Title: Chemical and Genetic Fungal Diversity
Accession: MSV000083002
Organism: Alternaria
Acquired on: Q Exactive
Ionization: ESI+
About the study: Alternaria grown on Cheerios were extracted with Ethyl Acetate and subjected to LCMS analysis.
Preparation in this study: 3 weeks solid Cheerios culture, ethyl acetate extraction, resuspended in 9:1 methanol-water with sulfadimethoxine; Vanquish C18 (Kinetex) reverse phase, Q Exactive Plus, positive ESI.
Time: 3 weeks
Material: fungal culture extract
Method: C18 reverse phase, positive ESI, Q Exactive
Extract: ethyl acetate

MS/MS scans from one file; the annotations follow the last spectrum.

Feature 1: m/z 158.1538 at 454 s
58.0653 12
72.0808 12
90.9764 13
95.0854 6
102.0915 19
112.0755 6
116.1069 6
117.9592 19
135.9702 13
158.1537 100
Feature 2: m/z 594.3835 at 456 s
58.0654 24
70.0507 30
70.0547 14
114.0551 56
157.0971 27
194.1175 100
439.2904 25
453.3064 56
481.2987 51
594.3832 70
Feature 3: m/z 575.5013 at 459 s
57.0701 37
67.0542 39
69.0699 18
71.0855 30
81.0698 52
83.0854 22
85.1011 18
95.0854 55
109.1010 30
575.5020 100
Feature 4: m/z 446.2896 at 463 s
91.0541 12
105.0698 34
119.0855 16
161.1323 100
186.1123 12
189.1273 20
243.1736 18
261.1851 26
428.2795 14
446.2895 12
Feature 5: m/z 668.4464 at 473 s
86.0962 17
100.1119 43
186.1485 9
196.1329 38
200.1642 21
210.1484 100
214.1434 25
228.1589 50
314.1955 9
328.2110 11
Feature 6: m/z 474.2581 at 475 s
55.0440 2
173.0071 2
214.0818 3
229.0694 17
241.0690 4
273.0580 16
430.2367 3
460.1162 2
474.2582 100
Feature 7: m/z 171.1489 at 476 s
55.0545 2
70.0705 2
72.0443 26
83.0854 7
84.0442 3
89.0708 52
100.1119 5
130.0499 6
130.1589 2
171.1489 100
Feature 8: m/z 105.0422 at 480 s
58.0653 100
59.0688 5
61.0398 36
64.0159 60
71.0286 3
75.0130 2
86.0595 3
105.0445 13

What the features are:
1 (158.1538): The ion is C9H20NO+.
Peak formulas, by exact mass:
158.1537 C9H20NO+ (precursor)
116.1069 C6H14NO+ (loss of C3H6)
102.0915 C5H12NO+ (loss of C4H8)
95.0854 C7H11+ (loss of C2H9NO)
72.0808 C4H10N+ (loss of C5H10O)
58.0653 C3H8N+
2 (594.3835): C30H52N5O7+; most likely C30H51N5O7 as [M+H]+. No structure assigned. Likely class: Peptidomimetics.
Structure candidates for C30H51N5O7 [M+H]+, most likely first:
Destruxin B, CCC(C)C1N=C(O)C2CCCN2C(=O)C(CC(C)C)OC(=O)CCN=C(O)C(C)N(C)C(=O)C(C(C)C)N(C)C1=O: 30%
Bursaphelocide-B, CCC(C)C1N=C(O)C2CCCN2C(=O)C(C(C)CC)OC(=O)CCN=C(O)C(C)N(C)C(=O)C(C(C)C)N(C)C1=O: 5%
CCC(C)C1OC(=O)CCNC(=O)C(C)N(C)C(=O)C(C(C)C)N(C)C(=O)C(CC(C)C)NC(=O)C2CCCN2C1=O: 3%
something else: 62%
Peak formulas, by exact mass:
594.3832 C30H52N5O7+ (precursor)
453.3064 C23H41N4O5+
439.2904 C22H39N4O5+
194.1175 C11H16NO2+
157.0971 C7H13N2O2+
114.0551 C5H8NO2+
58.0654 C3H8N+
3 (575.5013): The ion is C37H67O4+. Likely class: Glycerolipids.
Peak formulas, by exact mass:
575.5020 C37H67O4+ (precursor)
109.1010 C8H13+
95.0854 C7H11+
85.1011 C6H13+
83.0854 C6H11+
81.0698 C6H9+
71.0855 C5H11+
69.0699 C5H9+
67.0542 C5H7+
57.0701 C4H9+
4 (446.2896): The ion is C26H40NO5+.
Peak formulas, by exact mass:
446.2895 C26H40NO5+ (precursor)
428.2795 C26H38NO4+ (loss of H2O)
261.1851 C17H25O2+
243.1736 C17H23O+
189.1273 C13H17O+
186.1123 C9H16NO3+
161.1323 C12H17+
119.0855 C9H11+
105.0698 C8H9+
91.0541 C7H7+
5 (668.4464): The ion is C35H62N3O9+. Likely class: Peptidomimetics.
Peak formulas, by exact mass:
328.2110 C17H30NO5+
314.1955 C16H28NO5+
228.1589 C12H22NO3+
214.1434 C11H20NO3+
210.1484 C12H20NO2+
200.1642 C11H22NO2+
196.1329 C11H18NO2+
186.1485 C10H20NO2+
100.1119 C6H14N+
86.0962 C5H12N+
6 (474.2581): No confident match or formula.
7 (171.1489): C9H19N2O+; most likely C9H18N2O as [M+H]+. No structure assigned.
Structure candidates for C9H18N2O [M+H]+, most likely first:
3-Cyclohexyl-1,1-dimethylurea, CN(C)C(=O)NC1CCCCC1: 14%
something else: 86%
Peak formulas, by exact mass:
171.1489 C9H19N2O+ (precursor)
100.1119 C6H14N+ (loss of C3H5NO)
89.0708 C3H9N2O+ (loss of C6H10)
84.0442 C4H6NO+ (loss of C5H13N)
83.0854 C6H11+ (loss of C3H8N2O)
72.0443 C3H6NO+ (loss of C6H13N)
8 (105.0422): No annotation.
